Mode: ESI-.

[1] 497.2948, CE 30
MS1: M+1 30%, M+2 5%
63.9812  9; 79.9571  15; 96.9600  621 = HO4S-; 98.9558  19; 116.1469  8; 497.2930  999 = C27H45O6S- precursor.
Identity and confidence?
C27H45O6S-; most likely C27H46O6S as [M-H]-. No structure assigned. RT = 12.7 min.
Ranked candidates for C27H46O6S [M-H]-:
  0.14 C=C(C)CCCC(COS(=O)(=O)O)C1CCC2C3CCC4C(O)C(O)CCC4(C)C3CCC12C
  0.03 CC(C)C(CCC(C)C1CCC2C3C(O)C=C4CC(O)CCC4(C)C3CCC12C)OS(=O)(=O)O (in silico)
  0.83 none of these

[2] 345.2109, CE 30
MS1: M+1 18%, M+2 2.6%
57.0400  24; 74.9909  54 = C2H3OS-; 141.1008  26; 155.0897  37 = C9H15S- (loss of C9H18O4); 167.1076  60 = C10H15O2- (loss of C8H18O2S); 171.1030  127 = C9H15O3- (loss of C9H18OS); 201.0959  221 = C10H17O2S- (loss of C8H16O2); 219.1055  30 = C10H19O3S- (loss of C8H14O); 311.2231  71 = C18H31O4- (loss of H2S); 345.2107  999 = C18H33O4S- precursor.
What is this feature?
C18H33O4S-; most likely C18H34O4S as [M-H]-. No structure assigned. RT = 13.0 min.
Ranked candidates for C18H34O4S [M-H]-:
  0.11 CCCCCC=CC(O)C(S)C(O)CCCCCCCC(=O)O (in silico)
  0.89 none of these

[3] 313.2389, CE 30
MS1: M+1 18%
78.0512  16; 127.1130  25 = C8H15O- (loss of C10H18O3); 155.1438  17; 171.1023  41 = C9H15O3- (loss of C9H18O); 183.1393  31 = C11H19O2- (loss of C7H14O2); 199.0979  19 = C10H15O4- (loss of C8H18); 201.1131  253 = C10H17O4- (loss of C8H16); 240.9160  18; 244.2281  17; 277.2178  38 = C18H29O2- (loss of 2 H2O); 295.2285  39 = C18H31O3- (loss of H2O); 313.2386  999 = C18H33O4- precursor.
Annotation?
Lipid FA 18:1;O2 (C18H34O4, [M-H]-), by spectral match. RT = 12.9 min

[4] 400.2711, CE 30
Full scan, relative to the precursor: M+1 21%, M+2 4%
61.9885  192; 67.9431  345; 84.0091  999 = C3H2NO2-; 154.0076  41; 315.2551  52 = C18H35O4- (loss of C3H3NO2); 315.9515  40.
What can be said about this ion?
Composition C21H38NO6-; not identified further. RT = 13.1 min

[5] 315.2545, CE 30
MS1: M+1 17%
59.0140  108 = C2H3O2-; 95.9816  10; 117.1318  10; 141.1289  14 = C9H17O- (loss of C9H18O3); 158.8896  9; 193.1622  13; 204.0579  11; 268.1052  12; 297.2440  43 = C18H33O3- (loss of H2O); 313.2397  27; 315.2542  999 = C18H35O4- precursor.
What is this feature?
Composition C18H35O4-; not identified further. Likely class: Fatty Acyls. RT = 13.2 min

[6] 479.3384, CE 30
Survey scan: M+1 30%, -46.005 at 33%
67.9693  205; 67.9733  378; 74.0248  95; 79.9576  135; 96.9600  339; 143.1336  82; 166.8227  71; 178.0421  79; 433.3336  999 = C27H45O4- (loss of CH2O2); 434.3390  111; 435.3470  240 = C27H47O4- (loss of CO2); 479.3405  555 = C28H47O6- precursor.
Best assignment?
Composition C28H47O6-; not identified further. RT = 13.2 min

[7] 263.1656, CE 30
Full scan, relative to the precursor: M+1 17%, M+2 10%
57.0346  68 = C3H5O-; 92.9287  17; 109.0292  22; 113.0974  11; 121.0294  381 = C7H5O2- (loss of C9H18O); 122.0327  14; 141.1285  732 = C9H17O- (loss of C7H6O2); 142.1313  20; 148.9188  8; 162.1044  9; 235.1713  11; 263.1651  999 = C16H23O3- precursor.
Which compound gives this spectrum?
Composition C16H23O3-; not identified further. RT = 12.9 min

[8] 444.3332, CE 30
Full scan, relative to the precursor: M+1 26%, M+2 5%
56.9060  63; 99.9057  58; 144.1038  112 = C7H14NO2-; 190.2028  74; 255.2331  999 = C16H31O2- (loss of C8H15NO4); 255.7531  59; 256.9757  62; 396.1846  65; 406.2224  62; 410.4096  66.
Annotation?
Composition C24H46NO6-; not identified further. RT = 13.1 min

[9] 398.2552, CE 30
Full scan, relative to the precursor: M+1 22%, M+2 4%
61.9885  637; 76.0226  50; 84.0091  999 = C3H2NO2-; 136.9212  43; 184.1196  41; 217.1865  41; 257.2407  43; 313.2397  138 = C18H33O4- (loss of C3H3NO2).
Identity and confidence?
Precursor ion composition C21H36NO6-; no structure assigned. RT = 12.8 min

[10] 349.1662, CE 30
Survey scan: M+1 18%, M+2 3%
70.0922  52; 104.0698  67; 165.0559  111 = C9H9O3- (loss of C10H16O3); 166.0277  175 = C8H6O4-•; 167.0351  774 = C8H7O4- (loss of C11H18O2); 180.0428  314 = C9H8O4-•; 181.0507  197 = C9H9O4- (loss of C10H16O2); 182.0583  150 = C9H10O4-•; 241.1250  89; 258.1254  100 = C16H18O3-•; 273.1502  259 = C17H21O3- (loss of C2H4O3); 275.1288  548 = C16H19O4- (loss of C3H6O2); 290.1525  576 = C17H22O4-•; 305.1763  684 = C18H25O4- (loss of CO2); 317.1393  80 = C18H21O5- (loss of CH4O); 334.1422  147 = C18H22O6-•; 349.1660  999 = C19H25O6- precursor.
What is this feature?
Composition C19H25O6-; not identified further. RT = 12.7 min

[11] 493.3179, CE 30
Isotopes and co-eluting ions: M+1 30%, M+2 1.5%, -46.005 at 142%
78.9591  56; 96.9602  146; 152.9960  61; 161.1819  31; 284.9121  32; 447.2650  21; 447.3116  999 = C27H43O5- (loss of CH2O2); 448.3145  115.
Which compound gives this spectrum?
Composition C28H45O7-; not identified further. RT = 12.8 min

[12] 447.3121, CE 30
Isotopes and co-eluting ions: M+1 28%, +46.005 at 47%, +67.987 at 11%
219.1394  11 = C14H19O2-; 411.2927  6; 429.3015  15 = C27H41O4- (loss of H2O); 445.2974  7; 447.3118  999 = C27H43O5- precursor.
Best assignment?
C27H43O5-; most likely C27H44O5 as [M-H]-. No structure assigned. RT = 12.8 min.
Ranked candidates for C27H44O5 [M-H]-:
  0.08 7beta,12alpha-Dihydroxy-3-oxo-5beta-cholestan-26-oic acid, CC(CCCC(C)C1CCC2C3C(O)CC4CC(=O)CCC4(C)C3CC(O)C12C)C(=O)O
  0.03 25-deoxyecdysone, CC(C)CCC(O)C(C)C1CCC2(O)C3=CC(=O)C4CC(O)C(O)CC4(C)C3CCC12C
  0.89 none of these

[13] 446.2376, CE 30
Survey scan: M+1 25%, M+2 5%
82.0663  41 = C5H8N-; 84.0817  50 = C5H10N-; 110.0975  94 = C7H12N-; 120.0124  407 = C3H6NO2S-; 121.1021  101 = C9H13-; 135.1179  47 = C10H15-; 273.1689  50 = C18H25S- (loss of C7H11NO4); 281.1378  39 = C19H21S- (loss of C6H15NO4); 281.2280  72 = C21H29- (loss of C4H7NO4S); 324.2704  107 = C23H34N- (loss of C2H2O4S); 368.2604  273 = C24H34NO2- (loss of CH2O2S); 402.2464  321 = C24H36NO2S- (loss of CO2); 419.9744  37; 420.3179  39; 429.3011  72; 446.2368  999 = C25H36NO4S- precursor.
What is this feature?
C25H36NO4S-; most likely C25H37NO4S as [M-H]-. No structure assigned. RT = 12.8 min

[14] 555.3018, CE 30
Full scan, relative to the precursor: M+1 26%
61.9882  38; 75.9919  18; 79.9574  428; 80.9651  27 = HO3S-; 81.8845  16; 96.9602  29 = HO4S-; 150.0681  41; 163.0758  138 = C10H11O2-; 243.0327  31 = C10H11O5S-; 311.2601  39 = C19H35O3-; 475.3431  340 = C29H47O5- (loss of SO3); 476.3454  50; 555.2988  999 = C29H47O8S- precursor.
What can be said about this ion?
C29H47O8S-; most likely C29H48O8S as [M-H]-. No structure assigned. RT = 13.1 min

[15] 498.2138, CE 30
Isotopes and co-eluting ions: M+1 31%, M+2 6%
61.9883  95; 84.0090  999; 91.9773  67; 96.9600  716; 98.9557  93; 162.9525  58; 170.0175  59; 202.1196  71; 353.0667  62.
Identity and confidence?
Not annotated. RT = 12.7 min

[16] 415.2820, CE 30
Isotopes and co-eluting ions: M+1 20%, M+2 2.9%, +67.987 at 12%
74.0248  198 = C2H4NO2-; 87.0564  326 = C3H7N2O-; 98.0247  50 = C4H4NO2-; 99.0564  430 = C4H7N2O-; 104.0353  69 = C3H6NO3-; 113.0353  22 = C4H5N2O2-; 115.0504  9; 116.0352  28 = C4H6NO3-; 117.0670  98 = C4H9N2O2-; 129.0670  128 = C5H9N2O2-; 131.0464  59 = C4H7N2O3-; 141.0670  237 = C6H9N2O2-; 159.0776  51 = C6H11N2O3-; 161.0568  10; 173.0568  177 = C6H9N2O4-; 328.2495  34 = C18H34NO4- (loss of C3H5NO2); 367.2612  25 = C20H35N2O4- (loss of CH4O2); 369.1727  21; 385.2715  174 = C20H37N2O5- (loss of CH2O); 386.2747  11; 397.2715  17; 415.2811  999 = C21H39N2O6- precursor.
Identity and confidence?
C21H39N2O6-; most likely C21H40N2O6 as [M-H]-. No structure assigned. RT = 13.1 min.
Ranked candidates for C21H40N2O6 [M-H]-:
  0.15 CCCCCCCCCCCCCC(O)CC(=O)NCC(=O)NC(CO)C(=O)O (in silico)
  0.03 CC(C)CCCCCCCCCCC(O)CC(=O)NCC(=O)NC(CO)C(=O)O (in silico)
  0.82 none of these

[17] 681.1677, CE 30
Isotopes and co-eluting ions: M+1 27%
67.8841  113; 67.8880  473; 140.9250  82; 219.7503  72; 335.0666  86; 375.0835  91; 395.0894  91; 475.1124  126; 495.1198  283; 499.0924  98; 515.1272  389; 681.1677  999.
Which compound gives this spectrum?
Unassigned. RT = 13.1 min

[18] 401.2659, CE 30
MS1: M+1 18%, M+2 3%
58.0297  28 = C2H4NO-; 74.0248  171 = C2H4NO2-; 87.0563  266 = C3H7N2O-; 98.0247  35 = C4H4NO2-; 99.0563  343 = C4H7N2O-; 104.0351  25 = C3H6NO3-; 105.0237  18; 116.0348  23 = C4H6NO3-; 117.0669  65 = C4H9N2O2-; 129.0668  130 = C5H9N2O2-; 131.0458  45 = C4H7N2O3-; 141.0671  219 = C6H9N2O2-; 159.0771  26 = C6H11N2O3-; 173.0566  177 = C6H9N2O4-; 297.2331  17; 314.2340  39 = C17H32NO4- (loss of C3H5NO2); 321.2552  26 = C19H33N2O2- (loss of CH4O4); 371.2555  209 = C19H35N2O5- (loss of CH2O); 380.2645  20; 383.2957  20; 401.2656  999 = C20H37N2O6- precursor.
Annotation?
C20H37N2O6-; most likely C20H38N2O6 as [M-H]-. No structure assigned. RT = 12.8 min.
Ranked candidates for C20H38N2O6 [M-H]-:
  0.12 CCCCCCCCCCCCC(O)CC(=O)NCC(=O)NC(CO)C(=O)O (in silico)
  0.03 CC(C)CCCCCCCCCC(O)CC(=O)NCC(=O)NC(CO)C(=O)O (in silico)
  0.85 none of these

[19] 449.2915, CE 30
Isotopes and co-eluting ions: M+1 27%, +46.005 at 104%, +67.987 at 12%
59.0140  253 = C2H3O2-; 73.0295  999 = C3H5O2-; 110.9851  27; 118.0591  28; 121.9414  27; 142.8397  33; 167.0114  42; 180.8131  32; 281.2485  696 = C18H33O2- (loss of C8H8O4); 282.2502  28; 345.2712  34; 355.2656  46 = C24H35O2- (loss of C2H6O4); 357.2804  53 = C24H37O2- (loss of C2H4O4); 363.2957  37; 383.2953  49; 389.2691  214 = C24H37O4- (loss of C2H4O2); 401.3074  87; 407.2799  251 = C24H39O5- (loss of C2H2O); 419.3182  190.
Identity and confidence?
Composition C26H41O6-; not identified further. RT = 12.9 min

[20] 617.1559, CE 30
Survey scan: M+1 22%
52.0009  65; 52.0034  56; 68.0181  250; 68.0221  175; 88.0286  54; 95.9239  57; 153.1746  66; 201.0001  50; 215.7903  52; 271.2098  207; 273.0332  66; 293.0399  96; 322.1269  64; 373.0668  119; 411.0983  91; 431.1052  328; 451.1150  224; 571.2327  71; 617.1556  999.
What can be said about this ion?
No annotation. RT = 13.0 min

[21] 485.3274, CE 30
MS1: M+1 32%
53.9252  33; 53.9277  55; 61.9883  33; 85.0658  60 = C5H9O-; 355.2632  97 = C24H35O2- (loss of C6H10O3); 441.3380  53 = C29H45O3- (loss of CO2); 485.3280  999 = C30H45O5- precursor.
What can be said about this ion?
Composition C30H45O5-; not identified further. RT = 13.0 min

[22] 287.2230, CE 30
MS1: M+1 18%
59.0139  106 = C2H3O2-; 83.0503  16 = C5H7O-; 85.0658  24 = C5H9O-; 90.9857  21; 113.0600  15 = C6H9O2- (loss of C10H22O2); 115.0761  14 = C6H11O2- (loss of C10H20O2); 155.1445  36 = C10H19O- (loss of C6H12O3); 201.8051  12; 227.2013  28 = C14H27O2- (loss of C2H4O2); 241.2177  32 = C15H29O2- (loss of CH2O2); 269.2126  23 = C16H29O3- (loss of H2O); 271.1414  12; 287.2229  999 = C16H31O4- precursor.
What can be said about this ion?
Composition C16H31O4-; not identified further. RT = 12.6 min

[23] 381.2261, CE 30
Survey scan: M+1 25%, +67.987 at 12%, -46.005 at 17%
129.0923  312 = C7H13O2-; 183.1396  370 = C11H19O2- (loss of C8H15NaO4); 313.2386  999 = C18H33O4- (loss of CHNaO2); 335.2206  693 = C18H32NaO4- (loss of CH2O2); 381.2213  470 = C19H34NaO6- precursor.
Best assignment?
Composition C19H34NaO6-; not identified further. Another ion of the same compound would help confirm this. RT = 12.8 min

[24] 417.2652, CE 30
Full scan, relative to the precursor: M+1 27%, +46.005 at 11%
63.9517  15; 73.8835  13; 122.9703  15; 136.9665  14; 168.9522  14; 169.1996  14; 285.2998  15; 286.0995  16; 350.2371  17; 355.2635  77 = C24H35O2- (loss of CH2O3); 361.2379  22 = C22H33O4- (loss of C3H4O); 371.2602  25 = C24H35O3- (loss of CH2O2); 399.2542  16 = C25H35O4- (loss of H2O); 417.2647  999 = C25H37O5- precursor.
What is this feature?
Composition C25H37O5-; not identified further. RT = 12.8 min

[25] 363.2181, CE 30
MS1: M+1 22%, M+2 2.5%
53.9528  32; 99.9259  63; 125.0050  40; 150.0685  264 = C9H10O2-•; 162.0687  936 = C10H10O2-•; 163.0766  87 = C10H11O2-; 177.0921  999 = C11H13O2- (loss of C10H18O3); 185.1184  533 = C10H17O3- (loss of C11H14O2); 202.9293  49; 217.0734  78; 245.8008  46; 269.3015  42; 287.1350  35; 301.2185  70 = C20H29O2- (loss of CH2O3); 317.1634  62; 345.2075  314 = C21H29O4- (loss of H2O); 363.2172  584 = C21H31O5- precursor.
Best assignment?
Composition C21H31O5-; not identified further. RT = 12.8 min

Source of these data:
Instrument: Thermo Scientific Q Exactive Plus
MassIVE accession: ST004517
